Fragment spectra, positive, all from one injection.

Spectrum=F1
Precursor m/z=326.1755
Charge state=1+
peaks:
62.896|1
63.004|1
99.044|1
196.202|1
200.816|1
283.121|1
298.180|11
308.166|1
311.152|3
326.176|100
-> Ion formula C20H24NO3+; adduct and structure open. Confidence 0.98. Elutes at 7.4 min.
Possible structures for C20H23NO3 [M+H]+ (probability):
- CCCc1cc(OC)c(-c2cccc3c2C(C)C(=O)N3)c(OC)c1, p=0.14
- something else, p=0.86
Peak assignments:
- 326.176: C20H24NO3+ precursor
- 311.152: C19H21NO3+•
- 308.166: C20H22NO2+
- 298.180: C19H24NO2+
- 283.121: C17H17NO3+•
- 99.044: C5H7O2+

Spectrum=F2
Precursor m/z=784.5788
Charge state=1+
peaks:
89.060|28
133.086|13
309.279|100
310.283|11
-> Ion C40H82NO13+, likely [M+NH4]+ of C40H78O13; structure open. Confidence 0.98. Elutes at 7.5 min.
Possible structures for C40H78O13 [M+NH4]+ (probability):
- CCCCCCCCC=CCCCCCCCC(=O)OCCOCCOCCOCCOCCOCCOCCOCCOCCOCCOCCO (in silico), p=0.20
- something else, p=0.80
Peak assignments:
- 309.279: C20H37O2+
- 133.086: C6H13O3+
- 89.060: C4H9O2+

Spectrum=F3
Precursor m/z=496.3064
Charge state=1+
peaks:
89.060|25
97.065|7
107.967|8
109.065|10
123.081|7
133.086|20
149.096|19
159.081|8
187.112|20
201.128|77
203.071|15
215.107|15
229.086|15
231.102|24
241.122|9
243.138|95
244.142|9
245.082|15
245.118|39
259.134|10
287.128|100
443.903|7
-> Ion C30H42NO5+, likely [M+NH4]+ of C30H38O5; structure open. Confidence 0.94. Elutes at 7.6 min.
Peak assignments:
- 287.128: C17H19O4+
- 259.134: C16H19O3+
- 245.118: C15H17O3+
- 245.082: C14H13O4+
- 243.138: C16H19O2+
- 231.102: C14H15O3+
- 229.086: C14H13O3+
- 215.107: C14H15O2+
- 203.071: C12H11O3+
- 201.128: C14H17O+
- 187.112: C13H15O+
- 159.081: C11H11O+
- 149.096: C10H13O+
- 109.065: C7H9O+
- 97.065: C6H9O+

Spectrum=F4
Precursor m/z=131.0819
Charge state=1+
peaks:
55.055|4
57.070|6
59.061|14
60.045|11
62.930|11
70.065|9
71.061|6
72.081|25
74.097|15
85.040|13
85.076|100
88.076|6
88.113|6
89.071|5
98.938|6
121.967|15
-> Ion C5H11N2O2+, likely [M+H]+ of C5H10N2O2; structure open. Class: Carboxylic acids and derivatives. Confidence 0.95. Elutes at 7.9 min.
Possible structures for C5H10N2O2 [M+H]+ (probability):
- 5-methylpyrazolidine-3-carboxylic acid, CC1CC(C(=O)O)NN1, p=0.40
- O=C(O)C1CCCNN1, p=0.12
- 2-(ethyldiazenyl)propanoic acid, CCN=NC(C)C(=O)O, p=0.08
- piperazine-2-carboxylic acid, O=C(O)C1CNCCN1, p=0.06
- 1-amino-l-proline, NN1CCCC1C(=O)O, p=0.05
- something else, p=0.29
Peak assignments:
- 89.071: C3H9N2O+
- 88.076: C4H10NO+
- 85.076: C4H9N2+
- 85.040: C3H5N2O+
- 72.081: C4H10N+
- 71.061: C3H7N2+
- 70.065: C4H8N+
- 60.045: C2H6NO+
- 59.061: C2H7N2+
- 57.070: C4H9+
- 55.055: C4H7+

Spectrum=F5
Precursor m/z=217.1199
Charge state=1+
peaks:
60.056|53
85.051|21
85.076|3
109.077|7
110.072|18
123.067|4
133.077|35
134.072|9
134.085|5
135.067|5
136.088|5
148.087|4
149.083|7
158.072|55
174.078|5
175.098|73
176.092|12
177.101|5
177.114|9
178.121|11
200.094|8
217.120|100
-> Ion C10H13N6+, likely [M+H]+ of C10H12N6; structure open. Confidence 0.97. Elutes at 9.5 min.
Peak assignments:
- 217.120: C10H13N6+ precursor
- 200.094: C10H10N5+
- 175.098: C9H11N4+
- 174.078: C8H8N5+
- 158.072: C9H8N3+
- 149.083: C7H9N4+
- 148.087: C8H10N3+
- 136.088: C7H10N3+
- 135.067: C6H7N4+
- 134.072: C7H8N3+
- 133.077: C8H9N2+
- 110.072: C5H8N3+
- 109.077: C6H9N2+
- 85.076: C4H9N2+

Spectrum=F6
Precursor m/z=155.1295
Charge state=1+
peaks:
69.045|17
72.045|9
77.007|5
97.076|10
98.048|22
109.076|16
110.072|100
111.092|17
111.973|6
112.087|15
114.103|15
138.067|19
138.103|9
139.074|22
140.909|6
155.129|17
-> Ion formula C7H15N4+; adduct and structure open. Confidence 0.99. Elutes at 9.6 min.
Peak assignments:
- 155.129: C7H15N4+ precursor
- 138.103: C7H12N3+
- 114.103: C5H12N3+
- 112.087: C5H10N3+
- 111.092: C6H11N2+
- 110.072: C5H8N3+
- 109.076: C6H9N2+
- 97.076: C5H9N2+
- 69.045: C3H5N2+

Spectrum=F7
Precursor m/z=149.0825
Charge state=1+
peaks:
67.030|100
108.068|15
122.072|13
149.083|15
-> Ion formula C7H9N4+; adduct and structure open. Confidence 1.00. Elutes at 10.1 min.
Peak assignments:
- 149.083: C7H9N4+ precursor
- 122.072: C6H8N3+
- 108.068: C6H8N2+•
- 67.030: C3H3N2+

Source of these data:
Organism or sample type: Homo sapiens
Instrument: Q Exactive
Material: tooth crown (enamel and dentin)
Method: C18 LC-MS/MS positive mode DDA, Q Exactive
Treatment: peroxymonosulfate bleaching
Title: phase 3 300 human teeth samples
